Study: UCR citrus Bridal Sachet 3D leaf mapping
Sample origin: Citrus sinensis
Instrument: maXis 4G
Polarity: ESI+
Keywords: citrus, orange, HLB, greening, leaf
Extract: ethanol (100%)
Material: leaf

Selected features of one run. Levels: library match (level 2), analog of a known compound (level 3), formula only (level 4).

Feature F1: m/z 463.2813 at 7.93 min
83.0852:5[C6H11+] 127.0136:10 183.0415:5[C5H12O5P+] 201.0463:5 337.2721:100[C21H37O3+] 338.2794:23 431.7483:4 445.2762:8 449.2899:5 463.2751:8[C23H44O7P+ (precursor)]
Result: Ion C23H44O7P+, likely [M+H]+ of C23H43O7P; structure open. Class: Glycerophospholipids.
Chance of each structure for C23H43O7P [M+H]+: CCCCCC=CCC=CCCCCCCCC(=O)OCC(O)COP(=O)(O)OCC: 50%; CCCCCC=CCC=CCCCCCCCC(=O)OCC(O)COP(=O)(OC)OC (in silico): 4%; CCCCCC=CCC=CCCCCCCCC(=O)OC(CO)COP(=O)(O)OCC (in silico): 3%; not listed: 43%

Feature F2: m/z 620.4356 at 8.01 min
89.0583:8[C4H9O2+] 121.0630:3 133.0848:6[C6H13O3+] 177.1116:5[C8H17O4+] 233.1892:7[C16H25O+] 277.2133:6[C18H29O2+] 603.4100:15[C32H59O10+ (NH3 lost)] 604.4043:5[C31H58NO10+ (CH4 lost)] 605.4131:2 620.4357:100[C32H62NO10+ (precursor)]
Result: Ion formula C32H62NO10+; adduct and structure open.

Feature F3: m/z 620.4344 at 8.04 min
89.0565:11 121.0624:5 133.0849:9[C6H13O3+] 165.0908:5[C10H13O2+] 177.1111:4[C8H17O4+] 233.1897:10[C16H25O+] 277.2173:12 603.4080:16[C32H59O10+ (NH3 lost)] 604.4055:6[C31H58NO10+ (CH4 lost)] 620.4366:100[C32H62NO10+ (precursor)]
Result: Ion formula C32H62NO10+; adduct and structure open. Class: Benzene and substituted derivatives.

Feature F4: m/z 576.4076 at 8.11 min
89.0577:6 121.0654:3 133.0851:4[C6H13O3+] 177.1126:3 221.1394:3[C13H19NO2+•] 233.1890:8[C16H25O+] 277.2142:10[C18H29O2+] 559.3828:17[C30H55O9+ (NH3 lost)] 560.3794:7[C29H54NO9+ (CH4 lost)] 576.4090:100[C30H58NO9+ (precursor)]
Result: Ion formula C30H58NO9+; adduct and structure open.

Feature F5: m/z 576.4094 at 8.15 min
89.0586:4[C4H9O2+] 133.0841:6 147.0761:3 165.0907:4[C10H13O2+] 233.1875:5[C16H25O+] 277.2125:8 447.2554:5[C22H39O9+] 559.3827:26[C30H55O9+ (NH3 lost)] 560.3793:6[C29H54NO9+ (CH4 lost)] 576.4094:100[C30H58NO9+ (precursor)]
Result: Ion formula C30H58NO9+; adduct and structure open. Class: Benzene and substituted derivatives.

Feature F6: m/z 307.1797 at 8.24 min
131.0844:1 146.1078:2 147.0543:6[C8H7N2O+] 161.1322:33[C12H17+] 162.1350:5 307.1800:100[C20H23N2O+ (precursor)]
Result: Ion formula C20H23N2O+; adduct and structure open. Class: Diazanaphthalenes.

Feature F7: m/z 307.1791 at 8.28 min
115.0559:1 131.0840:5[C10H11+] 146.1080:4 147.0544:10[C8H7N2O+ from *Oc1ncnc2ccccc12] 147.1109:3 148.0603:1 161.1315:59[C12H17+ from *CCc1ccc(C(C)(C)C)cc1] 162.1361:4 307.1795:100[C20H23N2O+ (precursor)]
Result: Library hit: Fenazaquin; C20H22N2O; [M+H]+; CC(C)(C)c1ccc(CCOc2ncnc3ccccc23)cc1. Regioisomers cannot be ruled out by MS2.

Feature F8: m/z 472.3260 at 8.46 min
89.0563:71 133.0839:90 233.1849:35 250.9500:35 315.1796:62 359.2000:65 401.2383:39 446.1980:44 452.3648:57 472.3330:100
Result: Not annotated.

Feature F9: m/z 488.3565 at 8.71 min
89.0600:14 121.0641:23[C8H9O+] 133.0878:23 177.1101:12 233.1886:11[C16H25O+] 277.2173:13 359.2042:15[C18H31O7+] 471.3307:53[C26H47O7+ (NH3 lost)] 472.3299:8 488.3548:100[C26H50NO7+ (precursor)]
Result: Ion formula C26H50NO7+; adduct and structure open. Class: Benzene and substituted derivatives.

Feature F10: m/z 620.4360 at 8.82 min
89.0572:19 133.0828:18 165.0909:11[C10H13O2+] 233.1882:22[C16H25O+] 277.2160:20[C18H29O2+] 278.2188:9 321.2437:7[C23H31N+•] 603.4093:23[C32H59O10+ (NH3 lost)] 604.4141:7 620.4341:100[C32H62NO10+ (precursor)]
Result: Ion formula C32H62NO10+; adduct and structure open. Class: Benzene and substituted derivatives.

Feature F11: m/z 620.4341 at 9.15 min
89.0604:6[C4H9O2+] 121.0668:5 133.0843:10[C6H13O3+] 147.0809:4 177.1142:4[C11H15NO+•] 233.1885:18[C16H25O+] 277.2141:7[C18H29O2+] 603.4039:14[C32H59O10+ (NH3 lost)] 604.4084:4 620.4361:100[C32H62NO10+ (precursor)]
Result: Ion formula C32H62NO10+; adduct and structure open. Class: Benzene and substituted derivatives.

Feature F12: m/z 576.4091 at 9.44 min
87.0434:8[C4H7O2+] 89.0584:15[C4H9O2+] 121.0627:8 133.0872:23 233.1891:18[C16H25O+] 277.2129:11 447.2610:8 559.3829:26[C30H55O9+ (NH3 lost)] 560.3865:8 576.4093:100[C30H58NO9+ (precursor)]
Result: Ion formula C30H58NO9+; adduct and structure open.

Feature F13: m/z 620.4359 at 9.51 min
89.0586:12[C4H9O2+] 121.0608:3 133.0827:10 211.1301:4 233.1902:13[C16H25O+] 277.2153:14[C18H29O2+] 321.2432:4[C23H31N+•] 603.4092:13[C32H59O10+ (NH3 lost)] 604.4135:5 620.4344:100[C32H62NO10+ (precursor)]
Result: Ion formula C32H62NO10+; adduct and structure open.

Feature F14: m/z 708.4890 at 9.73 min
89.0585:4[C4H9O2+] 133.0845:9[C6H13O3+] 165.0909:3[C10H13O2+] 177.1109:6[C8H17O4+] 233.1895:9[C16H25O+] 277.2157:6[C18H29O2+] 691.4671:6 692.4641:6 693.4689:4 708.4892:100[C36H70NO12+ (precursor)]
Result: Ion C36H70NO12+, likely [M+NH4]+ of C36H66O12; structure open.
Chance of each structure for C36H66O12 [M+NH4]+: Octoxynol-11, CC(C)(C)CC(C)(C)c1ccc(OCCOCCOCCOCCOCCOCCOCCOCCOCCOCCOCCO)cc1: 51%; CCCCCCCCc1ccc(OCCOCCOCCOCCOCCOCCOCCOCCOCCOCCOCCO)cc1: 11%; not listed: 38%

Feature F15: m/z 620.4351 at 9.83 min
89.0575:15 121.0634:4[C8H9O+] 133.0848:8[C6H13O3+] 165.0929:4 177.1132:6[C11H15NO+•] 233.1888:14[C16H25O+] 277.2159:13[C18H29O2+] 603.4064:16[C32H59O10+ (NH3 lost)] 604.4070:5 620.4349:100[C32H62NO10+ (precursor)]
Result: Ion formula C32H62NO10+; adduct and structure open. Class: Phenol ethers.

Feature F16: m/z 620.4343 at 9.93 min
89.0570:8 121.0620:5 133.0839:15 147.0801:6[C10H11O+] 165.0887:6 233.1904:13[C16H25O+] 277.2144:19[C18H29O2+] 603.4058:28[C32H59O10+ (NH3 lost)] 604.4004:8[C31H58NO10+ (CH4 lost)] 620.4363:100[C32H62NO10+ (precursor)]
Result: Ion formula C32H62NO10+; adduct and structure open.

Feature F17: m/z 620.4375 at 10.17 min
89.0583:6[C4H9O2+] 133.0854:13[C6H13O3+] 165.0910:3[C10H13O2+] 177.1124:4[C8H17O4+] 233.1887:13[C16H25O+] 277.2174:11 491.2865:3 603.4069:17[C32H59O10+ (NH3 lost)] 604.4066:7[C31H58NO10+ (CH4 lost)] 620.4361:100[C32H62NO10+ (precursor)]
Result: Ion formula C32H62NO10+; adduct and structure open. Class: Benzene and substituted derivatives.

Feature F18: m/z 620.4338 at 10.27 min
89.0587:7[C4H9O2+] 121.0623:6 133.0846:10[C6H13O3+] 177.1132:8[C11H15NO+•] 233.1889:14[C16H25O+] 277.2155:17[C18H29O2+] 278.2184:4 603.4094:15[C32H59O10+ (NH3 lost)] 604.4091:6 620.4347:100
Result: Ion formula C32H62NO10+; adduct and structure open. Class: Benzene and substituted derivatives.

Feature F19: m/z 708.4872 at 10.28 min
89.0585:4[C4H9O2+] 133.0859:6[C6H13O3+] 147.0785:3 165.0900:2[C10H13O2+] 177.1097:5 233.1872:6 277.2152:7[C18H29O2+] 691.4596:13[C36H67O12+ (NH3 lost)] 692.4677:5 708.4877:100[C36H70NO12+ (precursor)]
Result: Ion C36H70NO12+, likely [M+NH4]+ of C36H66O12; structure open.
Chance of each structure for C36H66O12 [M+NH4]+: Octoxynol-11, CC(C)(C)CC(C)(C)c1ccc(OCCOCCOCCOCCOCCOCCOCCOCCOCCOCCOCCO)cc1: 51%; CCCCCCCCc1ccc(OCCOCCOCCOCCOCCOCCOCCOCCOCCOCCOCCO)cc1: 11%; not listed: 38%

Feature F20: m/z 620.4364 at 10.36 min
89.0582:5[C4H9O2+] 133.0861:6[C6H13O3+] 165.0922:3 221.1363:3[C10H21O5+] 233.1895:12[C16H25O+] 277.2175:8 321.2442:3[C23H31N+•] 603.4081:15[C32H59O10+ (NH3 lost)] 604.4205:7 620.4369:100[C32H62NO10+ (precursor)]
Result: Ion formula C32H62NO10+; adduct and structure open.

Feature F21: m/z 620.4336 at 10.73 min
89.0585:17[C4H9O2+] 133.0852:13[C6H13O3+] 147.0795:6[C10H11O+] 165.0880:6 177.1086:5 233.1877:11[C16H25O+] 277.2152:15[C18H29O2+] 603.4075:14[C32H59O10+ (NH3 lost)] 604.4172:5 620.4343:100[C32H62NO10+ (precursor)]
Result: Ion C32H62NO10+, likely [M+NH4]+ of C32H58O10; structure open.
Chance of each structure for C32H58O10 [M+NH4]+: CCCCCCCCc1ccc(OCCOCCOCCOCCOCCOCCOCCOCCOCCO)cc1: 44%; Igepal CA, CC(C)(C)CC(C)(C)c1ccc(OCCOCCOCCOCCOCCOCCOCCOCCOCCO)cc1: 24%; CCCCCCCCc1ccccc1OCCOCCOCCOCCOCCOCCOCCOCCOCCO: 3%; not listed: 29%

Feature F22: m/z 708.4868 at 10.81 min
89.0580:4 133.0844:4[C6H13O3+] 177.1124:3[C8H17O4+] 221.1337:3 233.1875:8[C16H25O+] 277.2105:6 278.2198:3 691.4576:12[C36H67O12+ (NH3 lost)] 692.4587:6 708.4858:100[C36H70NO12+ (precursor)]
Result: Ion formula C36H70NO12+; adduct and structure open.

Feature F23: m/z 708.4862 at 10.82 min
89.0576:9 133.0865:6 165.0902:3[C10H13O2+] 177.1110:3[C8H17O4+] 233.1886:12[C16H25O+] 277.2157:8[C18H29O2+] 691.4598:9[C36H67O12+ (NH3 lost)] 692.4612:6 693.4603:3 708.4858:100[C36H70NO12+ (precursor)]
Result: Ion formula C36H70NO12+; adduct and structure open.

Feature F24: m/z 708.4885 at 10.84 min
89.0589:5[C4H9O2+] 121.0649:4[C8H9O+] 133.0856:9[C6H13O3+] 177.1120:2[C8H17O4+] 233.1876:6[C16H25O+] 277.2112:6 278.2175:2 691.4580:13[C36H67O12+ (NH3 lost)] 692.4598:4 708.4860:100[C36H70NO12+ (precursor)]
Result: Ion C36H70NO12+, likely [M+NH4]+ of C36H66O12; structure open.
Chance of each structure for C36H66O12 [M+NH4]+: Octoxynol-11, CC(C)(C)CC(C)(C)c1ccc(OCCOCCOCCOCCOCCOCCOCCOCCOCCOCCOCCO)cc1: 51%; CCCCCCCCc1ccc(OCCOCCOCCOCCOCCOCCOCCOCCOCCOCCOCCO)cc1: 11%; not listed: 38%

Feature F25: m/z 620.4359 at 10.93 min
89.0579:12 133.0853:8[C6H13O3+] 147.0776:5 165.0915:5 177.1133:6[C11H15NO+•] 233.1898:14[C16H25O+] 277.2140:15[C18H29O2+] 603.4092:17[C32H59O10+ (NH3 lost)] 604.4156:5 620.4361:100[C32H62NO10+ (precursor)]
Result: Ion formula C32H62NO10+; adduct and structure open. Class: Benzene and substituted derivatives.

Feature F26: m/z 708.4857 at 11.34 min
89.0587:7[C4H9O2+] 133.0844:5[C6H13O3+] 147.0815:2 165.0898:3[C10H13O2+] 177.1112:5[C8H17O4+] 233.1903:4[C16H25O+] 277.2137:6[C18H29O2+] 691.4575:11[C36H67O12+ (NH3 lost)] 692.4612:3 708.4852:100[C36H70NO12+ (precursor)]
Result: Ion C36H70NO12+, likely [M+NH4]+ of C36H66O12; structure open.
Chance of each structure for C36H66O12 [M+NH4]+: Octoxynol-11, CC(C)(C)CC(C)(C)c1ccc(OCCOCCOCCOCCOCCOCCOCCOCCOCCOCCOCCO)cc1: 51%; CCCCCCCCc1ccc(OCCOCCOCCOCCOCCOCCOCCOCCOCCOCCOCCO)cc1: 11%; not listed: 38%

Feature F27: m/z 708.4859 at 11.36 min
89.0576:5 133.0844:7[C6H13O3+] 177.1072:3 233.1887:9[C16H25O+] 277.2148:8[C18H29O2+] 321.2375:2 691.4564:11[C36H67O12+ (NH3 lost)] 692.4542:5[C35H66NO12+ (CH4 lost)] 693.4682:2 708.4844:100[C36H70NO12+ (precursor)]
Result: Ion formula C36H70NO12+; adduct and structure open.

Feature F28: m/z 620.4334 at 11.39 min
89.0583:9[C4H9O2+] 133.0845:9[C6H13O3+] 147.0809:4 177.1129:5[C11H15NO+•] 233.1887:12[C16H25O+] 277.2160:10[C18H29O2+] 278.2124:3 603.4069:17[C32H59O10+ (NH3 lost)] 604.4149:4 620.4319:100[C32H62NO10+ (precursor)]
Result: Ion formula C32H62NO10+; adduct and structure open. Class: Benzene and substituted derivatives.

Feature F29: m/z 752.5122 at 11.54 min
89.0588:10[C4H9O2+] 121.0642:7[C8H9O+] 133.0847:16[C6H13O3+] 165.0892:4[C10H13O2+] 233.1886:16[C16H25O+] 277.2149:17[C18H29O2+] 278.2158:6 735.4887:8[C38H71O13+ (NH3 lost)] 736.4850:4[C37H70NO13+ (CH4 lost)] 752.5131:100[C38H74NO13+ (precursor)]
Result: Ion formula C38H74NO13+; adduct and structure open.

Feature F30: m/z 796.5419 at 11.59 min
89.0589:10[C4H9O2+] 133.0841:13 147.0774:7 177.0988:5 233.1883:24[C16H25O+] 234.1907:8 277.2135:15[C18H29O2+] 779.5094:19[C40H75O14+ (NH3 lost)] 780.5216:9 796.5419:100[C40H78NO14+ (precursor)]
Result: Ion formula C40H78NO14+; adduct and structure open.

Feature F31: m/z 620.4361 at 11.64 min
89.0573:9 121.0652:4[C8H9O+] 133.0848:10[C6H13O3+] 165.0913:4[C10H13O2+] 177.1129:5[C11H15NO+•] 233.1892:10[C16H25O+] 277.2129:9[C18H29O2+] 603.4108:21[C32H59O10+ (NH3 lost)] 604.4171:5 620.4371:100[C32H62NO10+ (precursor)]
Result: Ion formula C32H62NO10+; adduct and structure open. Class: Benzene and substituted derivatives.

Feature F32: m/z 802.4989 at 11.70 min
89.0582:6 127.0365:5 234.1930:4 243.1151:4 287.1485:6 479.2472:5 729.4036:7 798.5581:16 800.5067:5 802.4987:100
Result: No annotation.

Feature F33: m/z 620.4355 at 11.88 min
89.0596:11[C4H9O2+] 133.0850:13[C6H13O3+] 147.0792:4[C10H11O+] 165.0925:5 177.1131:6[C11H15NO+•] 233.1892:17[C16H25O+] 277.2156:14[C18H29O2+] 603.4092:18[C32H59O10+ (NH3 lost)] 604.4163:5 620.4351:100[C32H62NO10+ (precursor)]
Result: Ion formula C32H62NO10+; adduct and structure open. Class: Benzene and substituted derivatives.

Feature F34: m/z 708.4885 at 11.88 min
89.0580:8 121.0635:3[C8H9O+] 133.0864:7 147.0806:2[C10H11O+] 177.1103:4[C8H17O4+] 233.1902:5[C16H25O+] 277.2189:7 691.4598:14[C36H67O12+ (NH3 lost)] 692.4613:6 708.4875:100[C36H70NO12+ (precursor)]
Result: Ion C36H70NO12+, likely [M+NH4]+ of C36H66O12; structure open.
Chance of each structure for C36H66O12 [M+NH4]+: Octoxynol-11, CC(C)(C)CC(C)(C)c1ccc(OCCOCCOCCOCCOCCOCCOCCOCCOCCOCCOCCO)cc1: 51%; CCCCCCCCc1ccc(OCCOCCOCCOCCOCCOCCOCCOCCOCCOCCOCCO)cc1: 11%; not listed: 38%

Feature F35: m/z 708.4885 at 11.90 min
89.0594:5[C4H9O2+] 121.0643:2[C8H9O+] 133.0849:6[C6H13O3+] 147.0781:2 177.1139:4[C11H15NO+•] 233.1894:5[C16H25O+] 277.2152:9[C18H29O2+] 691.4590:11[C36H67O12+ (NH3 lost)] 692.4686:4 708.4885:100[C36H70NO12+ (precursor)]
Result: Ion formula C36H70NO12+; adduct and structure open.

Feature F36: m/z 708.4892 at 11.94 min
89.0588:18[C4H9O2+] 121.0649:5[C8H9O+] 133.0848:16[C6H13O3+] 165.0900:4[C10H13O2+] 177.1129:7[C11H15NO+•] 233.1880:20[C16H25O+] 277.2159:18[C18H29O2+] 278.2162:5 691.4613:14[C36H67O12+ (NH3 lost)] 708.4880:100[C36H70NO12+ (precursor)]
Result: Ion formula C36H70NO12+; adduct and structure open.

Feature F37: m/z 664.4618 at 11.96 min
89.0586:9[C4H9O2+] 121.0636:4[C8H9O+] 133.0849:13[C6H13O3+] 165.0900:7[C10H13O2+] 177.1132:5[C11H15NO+•] 233.1899:13[C16H25O+] 277.2151:14[C18H29O2+] 647.4348:13[C34H63O11+ (NH3 lost)] 648.4358:5 664.4602:100[C34H66NO11+ (precursor)]
Result: Ion formula C34H66NO11+; adduct and structure open. Class: Benzene and substituted derivatives.

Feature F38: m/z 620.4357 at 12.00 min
89.0577:9 121.0635:4[C8H9O+] 133.0848:10[C6H13O3+] 147.0808:4[C10H11O+] 177.1133:6[C11H15NO+•] 233.1911:13 277.2168:9 603.4073:20[C32H59O10+ (NH3 lost)] 604.4156:4 620.4352:100[C32H62NO10+ (precursor)]
Result: Ion formula C32H62NO10+; adduct and structure open. Class: Benzene and substituted derivatives.
